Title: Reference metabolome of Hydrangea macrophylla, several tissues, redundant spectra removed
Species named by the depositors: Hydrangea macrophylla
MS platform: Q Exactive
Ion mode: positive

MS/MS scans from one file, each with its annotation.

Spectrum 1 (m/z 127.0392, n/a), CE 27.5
53.0029,23 / 53.0395,276 <C4H5+ (loss of C2H2O3)> / 55.0186,47 <C3H3O+ (loss of C3H4O2)> / 56.9655,22 / 57.0342,32 / 69.0343,157 <C4H5O+ (loss of C2H2O2)> / 71.0099,40 / 71.0501,32 / 81.0342,760 <C5H5O+ (loss of CH2O2)> / 82.0375,22 / 83.0132,22 / 84.0815,100 / 85.0291,23 / 95.0133,75 <C5H3O2+ (loss of CH4O)> / 97.0287,22 / 99.0444,27 / 109.0288,999 <C6H5O2+ (loss of H2O)> / 110.0319,20 / 127.0393,165 <C6H7O3+ (precursor)>
Assignment: Composition C6H7O3+; not identified further. Likely class: Phenols. (p = 1.00)

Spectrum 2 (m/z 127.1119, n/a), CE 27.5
53.0030,26 / 53.0395,126 <C4H5+ (loss of C4H10O)> / 55.0187,64 <C3H3O+ (loss of C5H12)> / 55.0551,96 <C4H7+ (loss of C4H8O)> / 56.9657,199 / 57.0344,81 <C3H5O+ (loss of C5H10)> / 57.0706,33 / 58.0661,136 / 59.0611,52 / 67.0551,659 <C5H7+ (loss of C3H8O)> / 67.9358,33 / 68.0503,29 / 69.0344,90 <C4H5O+ (loss of C4H10)> / 69.0707,736 <C5H9+ (loss of C3H6O)> / 70.0660,90 / 71.0499,281 <C4H7O+ (loss of C4H8)> / 79.0548,47 <C6H7+ (loss of C2H8O)> / 81.0342,302 / 81.0706,282 <C6H9+ (loss of C2H6O)> / 82.0659,101 / 83.0610,47 / 83.0862,47 <C6H11+ (loss of C2H4O)> / 85.0290,53 / 85.0767,36 / 86.0608,116 / 99.0445,53 / 100.0762,30 / 100.0872,27 / 109.0288,396 / 109.0653,29 / 109.0765,33 / 109.1015,999 <C8H13+ (loss of H2O)> / 110.0602,31 / 110.1049,47 / 111.0921,189 / 127.1121,45 <C8H15O+ (precursor)>
Assignment: Composition C8H15O+; not identified further. (p = 1.00).
Candidates, with the chance of each: 5-hydroxyoctan-2-one, CCCC(O)CCC(C)=O as [M+H-H2O]+, p=6%; 5-Octen-2-one, CCC=CCCC(C)=O as [M+H]+, p=4%; something else, p=90%

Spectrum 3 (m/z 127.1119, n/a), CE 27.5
53.0030,26 / 53.0395,126 <C4H5+ (loss of C4H10O)> / 55.0187,64 <C3H3O+ (loss of C5H12)> / 55.0551,96 <C4H7+ (loss of C4H8O)> / 56.9657,199 / 57.0344,81 <C3H5O+ (loss of C5H10)> / 57.0706,33 / 58.0661,136 / 59.0611,52 / 67.0551,659 <C5H7+ (loss of C3H8O)> / 67.9358,33 / 68.0503,29 / 69.0344,90 <C4H5O+ (loss of C4H10)> / 69.0707,736 <C5H9+ (loss of C3H6O)> / 70.0660,90 / 71.0499,281 <C4H7O+ (loss of C4H8)> / 79.0548,47 <C6H7+ (loss of C2H8O)> / 81.0342,302 / 81.0706,282 <C6H9+ (loss of C2H6O)> / 82.0659,101 / 83.0610,47 / 83.0862,47 <C6H11+ (loss of C2H4O)> / 85.0290,53 / 85.0767,36 / 86.0608,116 / 99.0445,53 / 100.0762,30 / 100.0872,27 / 109.0288,396 / 109.0653,29 / 109.0765,33 / 109.1015,999 <C8H13+ (loss of H2O)> / 110.0602,31 / 110.1049,47 / 111.0921,189 / 127.1121,45 <C8H15O+ (precursor)>
Assignment: Composition C8H15O+; not identified further. (p = 1.00).
Candidates, with the chance of each: 5-hydroxyoctan-2-one, CCCC(O)CCC(C)=O as [M+H-H2O]+, p=6%; 5-Octen-2-one, CCC=CCCC(C)=O as [M+H]+, p=4%; something else, p=90%

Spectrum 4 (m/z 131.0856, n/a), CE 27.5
57.0344,23 / 91.0548,999 <C7H7+ (loss of C3H4)> / 92.0580,28 / 103.0546,84 <C8H7+ (loss of C2H4)> / 113.0793,26 / 115.0545,46 <C9H7+ (loss of CH4)> / 116.0624,150 <C9H8+•> / 128.0624,20 / 129.0701,127 / 131.0856,919 <C10H11+ (precursor)>
Assignment: Composition C10H11+; not identified further. Likely class: Benzene and substituted derivatives. (p = 1.00)

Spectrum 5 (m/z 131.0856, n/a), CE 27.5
56.9655,21 / 57.0343,28 / 91.0548,999 <C7H7+ (loss of C3H4)> / 92.0581,36 / 103.0548,92 <C8H7+ (loss of C2H4)> / 115.0545,94 <C9H7+ (loss of CH4)> / 116.0624,319 <C9H8+•> / 129.0701,156 / 131.0856,986 <C10H11+ (precursor)>
Assignment: Composition C10H11+; not identified further. Likely class: Benzene and substituted derivatives. (p = 1.00)

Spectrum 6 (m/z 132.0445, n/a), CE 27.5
53.0395,45 / 56.0503,15 / 57.0343,24 / 72.0816,19 / 75.0562,16 / 77.0392,17 / 79.0549,16 / 86.0970,24 / 91.0550,17 / 95.0497,105 / 96.0449,22 / 104.0499,721 <C7H6N+ (loss of CO)> / 105.0340,47 <C7H5O+ (loss of HCN)> / 105.0452,27 / 105.0533,24 / 105.0703,67 / 132.0445,999 <C8H6NO+ (precursor)>
Assignment: Composition C8H6NO+; not identified further. (p = 1.00)

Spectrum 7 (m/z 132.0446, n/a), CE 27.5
53.0395,35 / 56.0504,14 / 56.9656,14 / 57.0344,31 / 72.0452,14 / 72.0816,17 / 75.0562,17 / 77.0393,18 / 79.0551,17 / 86.0607,14 / 86.0971,21 / 87.0560,16 / 91.0551,17 / 95.0497,101 / 96.0450,20 / 104.0499,688 <C7H6N+ (loss of CO)> / 105.0341,45 <C7H5O+ (loss of HCN)> / 105.0453,25 / 105.0532,18 / 105.0704,72 / 123.0793,15 / 132.0445,999 <C8H6NO+ (precursor)>
Assignment: Composition C8H6NO+; not identified further. (p = 1.00)

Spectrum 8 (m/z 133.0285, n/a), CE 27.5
51.0238,48 <C4H3+ (loss of C4H2O2)> / 53.0395,137 / 77.0393,112 <C6H5+ (loss of C2O2)> / 79.0549,25 / 91.0550,21 / 95.0497,251 / 103.0547,23 / 105.0340,999 <C7H5O+ (loss of CO)> / 105.0704,147 / 106.0373,38 / 123.0443,137 / 133.0286,240 <C8H5O2+ (precursor)>
Assignment: Composition C8H5O2+; not identified further. (p = 1.00).
Candidates, with the chance of each: 2-carboxybenzaldehyde, O=Cc1ccccc1C(=O)O as [M+H-H2O]+, p=7%; pentalene-1,6-dione, O=c1ccc2ccc(=O)c1=2 as [M+H]+, p=6%; bicyclo[4.2.0]octa-1(8),3,5-triene-2,7-dione, O=c1cccc2c(=O)cc1-2 as [M+H]+, p=4%; pentalene-1,4-dione, O=c1ccc2c(=O)ccc1=2 as [M+H]+, p=4%; something else, p=79%

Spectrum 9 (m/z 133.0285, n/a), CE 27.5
51.0238,46 <C4H3+ (loss of C4H2O2)> / 53.0395,148 / 77.0393,104 <C6H5+ (loss of C2O2)> / 79.0549,26 / 81.0342,23 / 91.0548,34 / 95.0497,265 / 105.0340,999 <C7H5O+ (loss of CO)> / 105.0704,146 / 106.0373,32 / 123.0443,151 / 133.0286,237 <C8H5O2+ (precursor)>
Assignment: Composition C8H5O2+; not identified further. (p = 1.00).
Candidates, with the chance of each: 2-carboxybenzaldehyde, O=Cc1ccccc1C(=O)O as [M+H-H2O]+, p=7%; pentalene-1,6-dione, O=c1ccc2ccc(=O)c1=2 as [M+H]+, p=6%; bicyclo[4.2.0]octa-1(8),3,5-triene-2,7-dione, O=c1cccc2c(=O)cc1-2 as [M+H]+, p=4%; pentalene-1,4-dione, O=c1ccc2c(=O)ccc1=2 as [M+H]+, p=4%; something else, p=79%

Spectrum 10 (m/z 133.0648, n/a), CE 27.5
53.0395,54 <C4H5+ (loss of C5H4O)> / 55.0187,47 <C3H3O+ (loss of C6H6)> / 77.0393,39 / 79.0549,223 <C6H7+ (loss of C3H2O)> / 91.0548,108 <C7H7+ (loss of C2H2O)> / 95.0496,89 <C6H7O+ (loss of C3H2)> / 103.0547,167 <C8H7+ (loss of CH2O)> / 105.0339,159 <C7H5O+ (loss of C2H4)> / 105.0453,22 / 105.0703,999 <C8H9+ (loss of CO)> / 106.0736,27 / 112.0218,21 / 115.0545,63 <C9H7+ (loss of H2O)> / 118.0418,65 / 123.0792,44 / 133.0649,710 <C9H9O+ (precursor)>
Assignment: Composition C9H9O+; not identified further. (p = 1.00)

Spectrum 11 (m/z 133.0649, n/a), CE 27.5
53.0394,31 / 55.0187,45 <C3H3O+ (loss of C6H6)> / 77.0393,20 / 79.0549,181 <C6H7+ (loss of C3H2O)> / 90.0472,32 / 91.0549,117 <C7H7+ (loss of C2H2O)> / 93.0706,25 / 95.0495,64 <C6H7O+ (loss of C3H2)> / 103.0547,130 <C8H7+ (loss of CH2O)> / 105.0339,87 <C7H5O+ (loss of C2H4)> / 105.0703,999 <C8H9+ (loss of CO)> / 106.0737,30 / 115.0546,56 <C9H7+ (loss of H2O)> / 117.0702,22 / 118.0416,109 <C8H6O+•> / 118.0777,20 / 123.0794,27 / 131.0860,29 / 133.0650,783 <C9H9O+ (precursor)>
Assignment: Likely formula C9H8O ([M+H]+, ion C9H9O+). (p = 0.73).
Candidates for C9H8O [M+H]+, with the chance of each: 6-methyl-1-benzofuran, Cc1ccc2ccoc2c1, p=4%; 4-Methylbenzofuran, Cc1cccc2occc12, p=3%; 5-methyl-1-benzofuran, Cc1ccc2occc2c1, p=3%; something else, p=90%

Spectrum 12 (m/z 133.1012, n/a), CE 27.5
53.0394,16 / 55.0551,25 <C4H7+ (loss of C6H6)> / 79.0549,76 <C6H7+ (loss of C4H6)> / 91.0548,218 <C7H7+ (loss of C3H6)> / 93.0705,47 <C7H9+ (loss of C3H4)> / 95.0497,30 / 103.0546,39 <C8H7+ (loss of C2H6)> / 105.0340,31 / 105.0703,598 <C8H9+ (loss of C2H4)> / 106.0735,21 / 107.0862,17 / 115.0546,66 / 116.0629,15 / 117.0701,87 <C9H9+ (loss of CH4)> / 118.0781,91 <C9H10+•> / 131.0857,74 / 133.1013,999 <C10H13+ (precursor)>
Assignment: Composition C10H13+; not identified further. Likely class: Benzene and substituted derivatives. (p = 1.00)

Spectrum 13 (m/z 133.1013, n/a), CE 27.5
53.0395,52 <C4H5+ (loss of C6H8)> / 77.0393,35 / 79.0550,160 <C6H7+ (loss of C4H6)> / 91.0548,201 <C7H7+ (loss of C3H6)> / 93.0704,57 <C7H9+ (loss of C3H4)> / 95.0497,101 / 103.0546,86 <C8H7+ (loss of C2H6)> / 105.0340,238 / 105.0703,999 <C8H9+ (loss of C2H4)> / 106.0736,45 / 115.0546,57 / 117.0703,59 <C9H9+ (loss of CH4)> / 118.0781,70 / 123.0443,29 / 123.0801,32 / 131.0856,94 / 133.1013,632 <C10H13+ (precursor)>
Assignment: Composition C10H13+; not identified further. Likely class: Benzene and substituted derivatives. (p = 1.00)

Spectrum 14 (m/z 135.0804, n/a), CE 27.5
53.0394,44 <C4H5+ (loss of C5H6O)> / 55.0187,140 <C3H3O+ (loss of C6H8)> / 55.0551,30 / 65.0393,80 <C5H5+ (loss of C4H6O)> / 67.0551,76 <C5H7+ (loss of C4H4O)> / 69.0342,110 <C4H5O+ (loss of C5H6)> / 71.0957,24 / 79.0549,553 <C6H7+ (loss of C3H4O)> / 91.0548,999 <C7H7+ (loss of C2H4O)> / 92.0580,36 / 92.0627,28 / 93.0704,185 <C7H9+ (loss of C2H2O)> / 95.0496,128 <C6H7O+ (loss of C3H4)> / 105.0703,329 <C8H9+ (loss of CH2O)> / 107.0492,81 <C7H7O+ (loss of C2H4)> / 107.0859,587 <C8H11+ (loss of CO)> / 108.0890,31 / 109.0109,29 / 109.0651,207 <C7H9O+ (loss of C2H2)> / 115.0544,278 / 117.0702,196 <C9H9+ (loss of H2O)> / 119.0608,61 / 119.0859,24 / 120.0573,29 / 135.0805,500 <C9H11O+ (precursor)>
Assignment: Composition C9H11O+; not identified further. (p = 1.00)

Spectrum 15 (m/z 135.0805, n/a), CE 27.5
53.0394,44 <C4H5+ (loss of C5H6O)> / 55.0187,53 <C3H3O+ (loss of C6H8)> / 60.0452,21 / 65.0394,68 <C5H5+ (loss of C4H6O)> / 67.0549,44 <C5H7+ (loss of C4H4O)> / 68.0503,43 / 69.0342,26 / 75.0559,25 / 79.0550,420 <C6H7+ (loss of C3H4O)> / 80.0503,20 / 80.0583,20 / 87.0559,69 / 89.0393,44 <C7H5+ (loss of C2H6O)> / 91.0548,999 <C7H7+ (loss of C2H4O)> / 92.0581,26 / 93.0704,100 <C7H9+ (loss of C2H2O)> / 95.0497,101 <C6H7O+ (loss of C3H4)> / 95.0606,46 / 96.0688,52 / 105.0703,244 <C8H9+ (loss of CH2O)> / 107.0495,133 <C7H7O+ (loss of C2H4)> / 107.0859,497 <C8H11+ (loss of CO)> / 108.0812,23 / 109.0651,136 <C7H9O+ (loss of C2H2)> / 109.0763,79 / 115.0546,578 / 116.0626,30 / 117.0702,339 <C9H9+ (loss of H2O)> / 119.0354,35 / 119.0607,68 / 135.0806,775 <C9H11O+ (precursor)>
Assignment: Composition C9H11O+; not identified further. (p = 1.00)

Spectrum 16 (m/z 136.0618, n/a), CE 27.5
67.0297,8 <C3H3N2+ (loss of C2H3N3)> / 92.0249,9 <C4H2N3+ (loss of CH4N2)> / 94.0405,48 <C4H4N3+ (loss of CH2N2)> / 109.0511,11 <C4H5N4+ (loss of HCN)> / 112.0509,6 / 119.0355,128 <C5H3N4+ (loss of NH3)> / 136.0618,999 <C5H6N5+ (precursor)>
Assignment: Composition C5H6N5+; not identified further. Likely class: Imidazopyrimidines. (p = 1.00)

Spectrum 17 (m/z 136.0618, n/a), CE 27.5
67.0299,5 <C3H3N2+ (loss of C2H3N3)> / 91.0548,7 / 92.0248,7 <C4H2N3+ (loss of CH4N2)> / 94.0406,38 <C4H4N3+ (loss of CH2N2)> / 109.0513,7 <C4H5N4+ (loss of HCN)> / 112.0508,6 / 119.0355,95 <C5H3N4+ (loss of NH3)> / 131.0191,10 / 136.0618,999 <C5H6N5+ (precursor)>
Assignment: Composition C5H6N5+; not identified further. Likely class: Imidazopyrimidines. (p = 1.00)

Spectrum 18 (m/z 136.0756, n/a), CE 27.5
51.0238,37 <C4H3+ (loss of C4H7NO)> / 53.0395,264 <C4H5+ (loss of C4H5NO)> / 55.0550,35 <C4H7+ (loss of C4H3NO)> / 65.0393,75 <C5H5+ (loss of C3H5NO)> / 66.0472,88 / 67.0551,316 <C5H7+ (loss of C3H3NO)> / 68.0502,44 <C4H6N+ (loss of C4H4O)> / 77.0393,57 <C6H5+ (loss of C2H5NO)> / 79.0549,205 <C6H7+ (loss of C2H3NO)> / 80.0501,52 <C5H6N+ (loss of C3H4O)> / 80.0584,155 / 81.0341,52 <C5H5O+ (loss of C3H5N)> / 81.0706,225 <C6H9+ (loss of C2HNO)> / 91.0548,767 <C7H7+ (loss of CH3NO)> / 92.0581,32 / 93.0581,71 / 93.0705,296 <C7H9+ (loss of HNCO)> / 94.0418,219 <C6H6O+•> / 95.0497,499 <C6H7O+ (loss of C2H3N)> / 95.0862,71 / 96.0531,89 / 105.0340,335 <C7H5O+ (loss of CH5N)> / 105.0448,110 / 107.0495,117 <C7H7O+ (loss of CH3N)> / 107.0859,44 / 108.0530,50 / 108.0813,151 <C7H10N+ (loss of CO)> / 109.0652,341 <C7H9O+ (loss of HCN)> / 109.1016,205 / 119.0859,67 / 121.0286,45 / 121.0651,33 / 122.0364,226 / 122.0729,337 / 126.0550,87 / 136.0758,999 <C8H10NO+ (precursor)>
Assignment: Composition C8H10NO+; not identified further. (p = 1.00)
